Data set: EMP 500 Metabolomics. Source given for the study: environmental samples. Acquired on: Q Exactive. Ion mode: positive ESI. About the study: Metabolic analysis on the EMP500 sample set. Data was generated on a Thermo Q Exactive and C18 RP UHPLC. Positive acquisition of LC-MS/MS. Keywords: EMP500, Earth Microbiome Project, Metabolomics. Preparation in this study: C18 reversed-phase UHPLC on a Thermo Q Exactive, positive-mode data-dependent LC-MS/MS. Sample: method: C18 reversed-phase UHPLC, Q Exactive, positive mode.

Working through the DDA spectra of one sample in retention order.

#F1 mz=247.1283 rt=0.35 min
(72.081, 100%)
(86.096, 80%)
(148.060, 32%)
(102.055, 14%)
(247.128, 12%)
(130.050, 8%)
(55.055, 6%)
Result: Formula C10H18N2O5, ion [M+H]+. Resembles Val-Glu (CC(C)C(N)C(=O)NC(CCC(=O)O)C(=O)O) but not peak for peak; possibly an isomer.
Assigned peaks: m/z 247.128 C10H19N2O5+ precursor | m/z 148.060 C5H10NO4+ | m/z 130.050 C5H8NO3+ | m/z 102.055 C4H8NO2+ | m/z 72.081 C4H10N+ | m/z 55.055 C4H7+

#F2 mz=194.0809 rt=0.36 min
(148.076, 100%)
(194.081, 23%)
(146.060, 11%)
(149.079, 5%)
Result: Likely formula C10H11NO3 ([M+H]+, ion C10H12NO3+). Confidence 0.98.
Structure candidates for C10H11NO3 [M+H]+, most likely first: 19% 7-hydroxy-1,2,3,4-tetrahydroisoquinoline-3-carboxylic acid, O=C(O)C1Cc2ccc(O)cc2CN1 | 7% 6-hydroxy-1,2,3,4-tetrahydroisoquinoline-3-carboxylic acid, O=C(O)C1Cc2cc(O)ccc2CN1 | 74% something else
Assigned peaks: m/z 194.081 C10H12NO3+ precursor | m/z 148.076 C9H10NO+ | m/z 146.060 C9H8NO+

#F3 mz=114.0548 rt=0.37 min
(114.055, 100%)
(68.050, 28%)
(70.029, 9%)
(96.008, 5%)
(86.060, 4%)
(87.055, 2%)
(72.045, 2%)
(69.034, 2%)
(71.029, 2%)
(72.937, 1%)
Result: Composition C5H8NO2+; not identified further. Confidence 1.00.
Structure candidates, most likely first: 17% 1-Pyrroline-5-carboxylic acid, O=C(O)C1CCC=N1 as [M+H]+ | 5% 4-hydroxyproline, O=C(O)C1CC(O)CN1 as [M+H-H2O]+ | 4% Propargylglycine, C#CCC(N)C(=O)O as [M+H]+ | 3% Acetic acid, 2-(prop-2-ynylamino)-, C#CCNCC(=O)O as [M+H]+ | 71% something else
Assigned peaks: m/z 114.055 C5H8NO2+ precursor | m/z 86.060 C4H8NO+ | m/z 72.045 C3H6NO+ | m/z 70.029 C3H4NO+ | m/z 69.034 C4H5O+ | m/z 68.050 C4H6N+

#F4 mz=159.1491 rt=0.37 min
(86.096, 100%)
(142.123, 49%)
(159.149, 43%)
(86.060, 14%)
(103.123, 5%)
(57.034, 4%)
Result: Putatively C3:0 Cadaverine (C8H18N2O, [M+H]+): C(N)CCCCNC(=O)CC.
Assigned peaks: m/z 159.149 C8H19N2O+ precursor | m/z 142.123 C8H16NO+ | m/z 103.123 C5H15N2+ (piece *NCCCCCN) | m/z 86.096 C5H12N+ (piece *CCCCCN) | m/z 86.060 C4H8NO+ (piece *CNC(=O)CC) | m/z 57.034 C3H5O+

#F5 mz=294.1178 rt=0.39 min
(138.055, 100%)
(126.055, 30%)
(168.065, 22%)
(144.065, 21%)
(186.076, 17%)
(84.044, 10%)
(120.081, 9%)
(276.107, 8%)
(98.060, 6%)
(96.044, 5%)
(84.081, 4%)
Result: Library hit: N-Acetylmuramic Acid; C11H19NO8; [M+H]+; CC(=O)NC1C(O)OC(CO)C(O)C1OC(C)C(=O)O. Compound class: Organooxygen compounds.
Assigned peaks: m/z 276.107 C11H18NO7+ | m/z 186.076 C8H12NO4+ | m/z 168.065 C8H10NO3+ | m/z 144.065 C6H10NO3+ | m/z 138.055 C7H8NO2+ | m/z 126.055 C6H8NO2+ | m/z 98.060 C5H8NO+ | m/z 96.044 C5H6NO+ | m/z 84.044 C4H6NO+

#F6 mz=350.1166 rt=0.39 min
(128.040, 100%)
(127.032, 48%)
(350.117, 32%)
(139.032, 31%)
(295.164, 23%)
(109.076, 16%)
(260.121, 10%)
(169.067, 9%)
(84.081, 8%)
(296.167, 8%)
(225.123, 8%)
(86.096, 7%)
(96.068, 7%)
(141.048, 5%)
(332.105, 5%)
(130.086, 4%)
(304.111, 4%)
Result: Likely formula C16H19N3O4S ([M+H]+, ion C16H20N3O4S+). Class: Carboxylic acids and derivatives. Confidence 0.73.
Assigned peaks: m/z 350.117 C16H20N3O4S+ precursor | m/z 332.105 C16H18N3O3S+ | m/z 304.111 C15H18N3O2S+ | m/z 260.121 C14H18N3S+ | m/z 225.123 C11H17N2O3+ | m/z 141.048 C6H9N2S+ | m/z 139.032 C6H7N2S+ | m/z 130.086 C6H12NO2+ | m/z 127.032 C5H7N2S+ | m/z 109.076 C6H9N2+ | m/z 86.096 C5H12N+ | m/z 84.081 C5H10N+

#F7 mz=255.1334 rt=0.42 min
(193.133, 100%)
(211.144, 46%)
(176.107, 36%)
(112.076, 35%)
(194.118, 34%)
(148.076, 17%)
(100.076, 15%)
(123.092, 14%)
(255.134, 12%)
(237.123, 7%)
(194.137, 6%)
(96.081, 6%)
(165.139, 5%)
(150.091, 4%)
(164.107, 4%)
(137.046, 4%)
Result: Likely formula C12H18N2O4 ([M+H]+, ion C12H19N2O4+). Confidence 0.82.
Assigned peaks: m/z 255.134 C12H19N2O4+ precursor | m/z 237.123 C12H17N2O3+ | m/z 211.144 C11H19N2O2+ | m/z 194.118 C11H16NO2+ | m/z 193.133 C11H17N2O+ | m/z 176.107 C11H14NO+ | m/z 165.139 C10H17N2+ | m/z 164.107 C10H14NO+ | m/z 150.091 C9H12NO+ | m/z 148.076 C9H10NO+ | m/z 123.092 C7H11N2+ | m/z 112.076 C6H10NO+ | m/z 100.076 C5H10NO+ | m/z 96.081 C6H10N+

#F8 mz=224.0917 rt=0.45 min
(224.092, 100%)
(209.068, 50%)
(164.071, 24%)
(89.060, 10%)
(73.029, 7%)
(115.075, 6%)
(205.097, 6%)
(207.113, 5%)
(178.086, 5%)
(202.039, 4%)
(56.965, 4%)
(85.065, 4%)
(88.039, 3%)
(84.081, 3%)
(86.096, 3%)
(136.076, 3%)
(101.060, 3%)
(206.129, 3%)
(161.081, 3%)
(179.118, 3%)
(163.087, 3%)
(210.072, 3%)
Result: Composition C11H14NO4+; not identified further. Confidence 0.97.
Assigned peaks: m/z 224.092 C11H14NO4+ precursor | m/z 209.068 C10H11NO4+• | m/z 178.086 C10H12NO2+ | m/z 164.071 C9H10NO2+ | m/z 136.076 C8H10NO+ | m/z 115.075 C6H11O2+ | m/z 101.060 C5H9O2+ | m/z 89.060 C4H9O2+ | m/z 88.039 C3H6NO2+ | m/z 85.065 C5H9O+ | m/z 84.081 C5H10N+ | m/z 73.029 C3H5O2+

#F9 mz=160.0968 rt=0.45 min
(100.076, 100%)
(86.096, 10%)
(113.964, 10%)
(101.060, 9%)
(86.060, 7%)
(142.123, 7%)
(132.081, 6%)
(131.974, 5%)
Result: Likely formula C7H13NO3 ([M+H]+, ion C7H14NO3+). Confidence 0.99.
Assigned peaks: m/z 101.060 C5H9O2+ | m/z 100.076 C5H10NO+ | m/z 86.096 C5H12N+ | m/z 86.060 C4H8NO+

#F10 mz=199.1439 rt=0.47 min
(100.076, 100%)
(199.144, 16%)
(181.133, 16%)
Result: Composition C10H19N2O2+; not identified further. Confidence 0.99.
Assigned peaks: m/z 199.144 C10H19N2O2+ precursor | m/z 181.133 C10H17N2O+ | m/z 100.076 C5H10NO+

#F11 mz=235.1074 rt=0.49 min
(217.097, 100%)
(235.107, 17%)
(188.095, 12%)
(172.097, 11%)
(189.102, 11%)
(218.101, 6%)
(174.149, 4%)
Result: Likely formula C12H14N2O3 ([M+H]+, ion C12H15N2O3+). Confidence 0.95.
Assigned peaks: m/z 235.107 C12H15N2O3+ precursor | m/z 217.097 C12H13N2O2+ | m/z 189.102 C11H13N2O+ | m/z 188.095 C11H12N2O+•

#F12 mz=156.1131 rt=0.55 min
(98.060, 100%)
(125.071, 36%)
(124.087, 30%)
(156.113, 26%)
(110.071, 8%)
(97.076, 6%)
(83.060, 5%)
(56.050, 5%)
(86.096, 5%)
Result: Best ion formula, uncertain: C7H14N3O+. Confidence 0.86.
Assigned peaks: m/z 156.113 C7H14N3O+ precursor | m/z 125.071 C6H9N2O+ | m/z 124.087 C6H10N3+ | m/z 110.071 C5H8N3+ | m/z 98.060 C5H8NO+ | m/z 97.076 C5H9N2+ | m/z 86.096 C5H12N+ | m/z 83.060 C4H7N2+ | m/z 56.050 C3H6N+

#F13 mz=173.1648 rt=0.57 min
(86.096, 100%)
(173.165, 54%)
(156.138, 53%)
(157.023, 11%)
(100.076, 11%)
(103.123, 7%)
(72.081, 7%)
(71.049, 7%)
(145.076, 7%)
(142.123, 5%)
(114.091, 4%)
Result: Composition C9H21N2O+; not identified further. Class: Carboximidic acids and derivatives. Confidence 1.00.
Assigned peaks: m/z 173.165 C9H21N2O+ precursor | m/z 156.138 C9H18NO+ | m/z 142.123 C8H16NO+ | m/z 114.091 C6H12NO+ | m/z 103.123 C5H15N2+ | m/z 100.076 C5H10NO+ | m/z 86.096 C5H12N+ | m/z 72.081 C4H10N+ | m/z 71.049 C4H7O+

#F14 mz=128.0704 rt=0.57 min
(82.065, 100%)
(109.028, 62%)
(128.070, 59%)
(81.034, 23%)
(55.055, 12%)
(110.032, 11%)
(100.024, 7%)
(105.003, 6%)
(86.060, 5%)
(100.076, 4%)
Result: Composition C6H10NO2+; not identified further. Confidence 0.98.
Assigned peaks: m/z 128.070 C6H10NO2+ precursor | m/z 100.076 C5H10NO+ | m/z 86.060 C4H8NO+ | m/z 82.065 C5H8N+ | m/z 81.034 C5H5O+ | m/z 55.055 C4H7+

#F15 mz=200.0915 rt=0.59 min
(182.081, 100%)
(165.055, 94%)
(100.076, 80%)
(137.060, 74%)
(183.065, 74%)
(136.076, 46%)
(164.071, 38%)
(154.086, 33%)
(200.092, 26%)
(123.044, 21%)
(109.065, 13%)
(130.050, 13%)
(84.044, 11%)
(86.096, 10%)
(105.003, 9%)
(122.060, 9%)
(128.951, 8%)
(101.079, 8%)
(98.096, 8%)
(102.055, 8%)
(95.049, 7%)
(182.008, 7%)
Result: Composition C9H14NO4+; not identified further. Confidence 0.99.
Assigned peaks: m/z 200.092 C9H14NO4+ precursor | m/z 183.065 C9H11O4+ | m/z 182.081 C9H12NO3+ | m/z 165.055 C9H9O3+ | m/z 164.071 C9H10NO2+ | m/z 154.086 C8H12NO2+ | m/z 137.060 C8H9O2+ | m/z 136.076 C8H10NO+ | m/z 130.050 C5H8NO3+ | m/z 123.044 C7H7O2+ | m/z 122.060 C7H8NO+ | m/z 109.065 C7H9O+ | m/z 102.055 C4H8NO2+ | m/z 100.076 C5H10NO+ | m/z 98.096 C6H12N+ | m/z 95.049 C6H7O+ | m/z 86.096 C5H12N+ | m/z 84.044 C4H6NO+

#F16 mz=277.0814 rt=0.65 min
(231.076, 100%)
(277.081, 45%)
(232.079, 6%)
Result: Likely formula C13H12N2O5 ([M+H]+, ion C13H13N2O5+). Confidence 0.71.
Assigned peaks: m/z 277.081 C13H13N2O5+ precursor | m/z 231.076 C12H11N2O3+

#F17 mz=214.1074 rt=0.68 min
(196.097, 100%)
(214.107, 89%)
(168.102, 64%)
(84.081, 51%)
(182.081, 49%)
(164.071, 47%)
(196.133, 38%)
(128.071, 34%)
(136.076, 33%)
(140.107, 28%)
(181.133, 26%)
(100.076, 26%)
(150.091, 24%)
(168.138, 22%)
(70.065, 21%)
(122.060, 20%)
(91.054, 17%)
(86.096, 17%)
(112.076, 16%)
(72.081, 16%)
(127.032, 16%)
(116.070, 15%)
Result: Likely formula C10H15NO4 ([M+H]+, ion C10H16NO4+). Confidence 0.84.
Assigned peaks: m/z 214.107 C10H16NO4+ precursor | m/z 196.097 C10H14NO3+ | m/z 182.081 C9H12NO3+ | m/z 168.102 C9H14NO2+ | m/z 164.071 C9H10NO2+ | m/z 150.091 C9H12NO+ | m/z 140.107 C8H14NO+ | m/z 136.076 C8H10NO+ | m/z 128.071 C6H10NO2+ | m/z 122.060 C7H8NO+ | m/z 116.070 C5H10NO2+ | m/z 112.076 C6H10NO+ | m/z 100.076 C5H10NO+ | m/z 91.054 C7H7+ | m/z 86.096 C5H12N+ | m/z 84.081 C5H10N+ | m/z 72.081 C4H10N+ | m/z 70.065 C4H8N+

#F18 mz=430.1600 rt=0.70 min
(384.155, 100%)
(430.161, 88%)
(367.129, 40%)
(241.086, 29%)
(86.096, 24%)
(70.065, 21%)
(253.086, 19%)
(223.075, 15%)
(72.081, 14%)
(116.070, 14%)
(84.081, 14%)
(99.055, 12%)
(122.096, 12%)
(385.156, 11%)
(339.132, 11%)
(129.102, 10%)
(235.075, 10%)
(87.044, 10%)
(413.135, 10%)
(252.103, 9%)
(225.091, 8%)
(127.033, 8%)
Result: Likely formula C21H23N3O7 ([M+H]+, ion C21H24N3O7+). Class: Carboxylic acids and derivatives. Confidence 0.90.
Assigned peaks: m/z 430.161 C21H24N3O7+ precursor | m/z 413.135 C21H21N2O7+ | m/z 384.155 C20H22N3O5+ | m/z 367.129 C20H19N2O5+ | m/z 339.132 C16H21NO7+• | m/z 253.086 C16H13O3+ | m/z 252.103 C16H14NO2+ | m/z 241.086 C15H13O3+ | m/z 235.075 C16H11O2+ | m/z 225.091 C15H13O2+ | m/z 223.075 C15H11O2+ | m/z 129.102 C6H13N2O+ | m/z 122.096 C8H12N+ | m/z 116.070 C5H10NO2+ | m/z 99.055 C4H7N2O+ | m/z 87.044 C4H7O2+ | m/z 86.096 C5H12N+ | m/z 84.081 C5H10N+ | m/z 72.081 C4H10N+ | m/z 70.065 C4H8N+

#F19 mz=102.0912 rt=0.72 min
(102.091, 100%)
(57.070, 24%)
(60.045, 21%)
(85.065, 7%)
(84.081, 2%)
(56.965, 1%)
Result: Composition C5H12NO+; not identified further. Confidence 1.00.
Assigned peaks: m/z 102.091 C5H12NO+ precursor | m/z 85.065 C5H9O+ | m/z 84.081 C5H10N+ | m/z 60.045 C2H6NO+ | m/z 57.070 C4H9+

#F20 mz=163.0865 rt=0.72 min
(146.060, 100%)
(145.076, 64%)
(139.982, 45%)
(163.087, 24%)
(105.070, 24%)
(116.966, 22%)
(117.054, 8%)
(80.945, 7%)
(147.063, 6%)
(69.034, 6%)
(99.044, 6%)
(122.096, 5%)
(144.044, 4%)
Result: Composition C9H11N2O+; not identified further. Confidence 0.99.
Assigned peaks: m/z 163.087 C9H11N2O+ precursor | m/z 146.060 C9H8NO+ | m/z 145.076 C9H9N2+ | m/z 105.070 C8H9+ | m/z 69.034 C4H5O+

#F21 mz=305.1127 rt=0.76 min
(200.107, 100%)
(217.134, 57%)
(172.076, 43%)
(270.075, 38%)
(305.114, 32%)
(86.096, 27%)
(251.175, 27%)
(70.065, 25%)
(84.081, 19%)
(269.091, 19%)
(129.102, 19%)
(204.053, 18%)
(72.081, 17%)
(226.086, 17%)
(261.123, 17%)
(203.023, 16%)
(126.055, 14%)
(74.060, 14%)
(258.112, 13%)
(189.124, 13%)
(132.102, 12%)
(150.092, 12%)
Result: Best ion formula, uncertain: C15H17N2O5+. Confidence 0.59.
Assigned peaks: m/z 305.114 C15H17N2O5+ precursor | m/z 270.075 C15H12NO4+ | m/z 261.123 C14H17N2O3+ | m/z 226.086 C14H12NO2+ | m/z 217.134 C13H17N2O+ | m/z 204.053 C10H8N2O3+• | m/z 200.107 C13H14NO+ | m/z 172.076 C11H10NO+ | m/z 150.092 C9H12NO+ | m/z 126.055 C6H8NO2+ | m/z 86.096 C5H12N+ | m/z 84.081 C5H10N+ | m/z 74.060 C3H8NO+ | m/z 72.081 C4H10N+ | m/z 70.065 C4H8N+

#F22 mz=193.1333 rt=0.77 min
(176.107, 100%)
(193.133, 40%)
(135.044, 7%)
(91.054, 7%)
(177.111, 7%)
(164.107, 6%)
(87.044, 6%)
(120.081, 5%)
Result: Likely formula C11H16N2O ([M+H]+, ion C11H17N2O+). Confidence 0.94.
Structure candidates for C11H16N2O [M+H]+, most likely first: 18% N-(3-aminopropyl)-2-phenylacetamide, NCCCNC(=O)Cc1ccccc1 (in silico) | 82% something else
Assigned peaks: m/z 193.133 C11H17N2O+ precursor | m/z 176.107 C11H14NO+ | m/z 164.107 C10H14NO+ | m/z 120.081 C8H10N+ | m/z 91.054 C7H7+

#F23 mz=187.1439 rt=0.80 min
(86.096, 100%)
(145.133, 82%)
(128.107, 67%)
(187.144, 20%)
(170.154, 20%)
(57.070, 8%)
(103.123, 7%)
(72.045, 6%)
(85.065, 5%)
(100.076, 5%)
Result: N-(5-acetamidopentyl)acetamide, C9H18N2O2, [M+H]+, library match (level 2). SMILES CC(=O)NCCCCCNC(C)=O. Class: Carboxylic acids and derivatives.
Assigned peaks: m/z 187.144 C9H19N2O2+ precursor | m/z 145.133 C7H17N2O+ | m/z 128.107 C7H14NO+ (piece *CCCCCNC(C)=O) | m/z 103.123 C5H15N2+ | m/z 86.096 C5H12N+ | m/z 72.045 C3H6NO+

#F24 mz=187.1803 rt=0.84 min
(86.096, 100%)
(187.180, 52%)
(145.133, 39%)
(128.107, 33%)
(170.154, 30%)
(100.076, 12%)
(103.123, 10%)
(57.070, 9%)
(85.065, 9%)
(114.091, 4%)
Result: Likely formula C10H22N2O ([M+H]+, ion C10H23N2O+). Confidence 0.94.
Structure candidates for C10H22N2O [M+H]+, most likely first: 6% C5:0 Cadaverine, CCCCC(=O)NCCCCCN (in silico) | 5% N-(5-aminopentyl)-3-methylbutanamide, CC(C)CC(=O)NCCCCCN (in silico) | 89% something else
Assigned peaks: m/z 187.180 C10H23N2O+ precursor | m/z 170.154 C10H20NO+ | m/z 145.133 C7H17N2O+ | m/z 128.107 C7H14NO+ | m/z 114.091 C6H12NO+ | m/z 103.123 C5H15N2+ | m/z 100.076 C5H10NO+ | m/z 86.096 C5H12N+ | m/z 85.065 C5H9O+ | m/z 57.070 C4H9+

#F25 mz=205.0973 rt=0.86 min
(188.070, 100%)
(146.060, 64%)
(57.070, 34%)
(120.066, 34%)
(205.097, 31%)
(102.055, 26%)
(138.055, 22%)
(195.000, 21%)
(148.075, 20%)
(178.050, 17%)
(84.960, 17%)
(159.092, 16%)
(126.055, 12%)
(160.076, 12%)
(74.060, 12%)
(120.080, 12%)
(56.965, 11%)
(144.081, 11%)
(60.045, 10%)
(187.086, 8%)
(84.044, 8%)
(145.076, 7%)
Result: Likely formula C11H12N2O2 ([M+H]+, ion C11H13N2O2+). Confidence 1.00.
Structure candidates for C11H12N2O2 [M+H]+, most likely first: 46% Tryptophan, NC(Cc1c[nH]c2ccccc12)C(=O)O | 7% 2-(1H-indol-3-ylmethylamino)acetic acid, O=C(O)CNCc1c[nH]c2ccccc12 | 47% something else
Assigned peaks: m/z 205.097 C11H13N2O2+ precursor | m/z 188.070 C11H10NO2+ | m/z 187.086 C11H11N2O+ | m/z 160.076 C10H10NO+ | m/z 159.092 C10H11N2+ | m/z 148.075 C9H10NO+ | m/z 146.060 C9H8NO+ | m/z 145.076 C9H9N2+ | m/z 144.081 C10H10N+ | m/z 138.055 C7H8NO2+ | m/z 126.055 C6H8NO2+ | m/z 120.080 C8H10N+ | m/z 102.055 C4H8NO2+ | m/z 84.044 C4H6NO+ | m/z 74.060 C3H8NO+ | m/z 60.045 C2H6NO+ | m/z 57.070 C4H9+
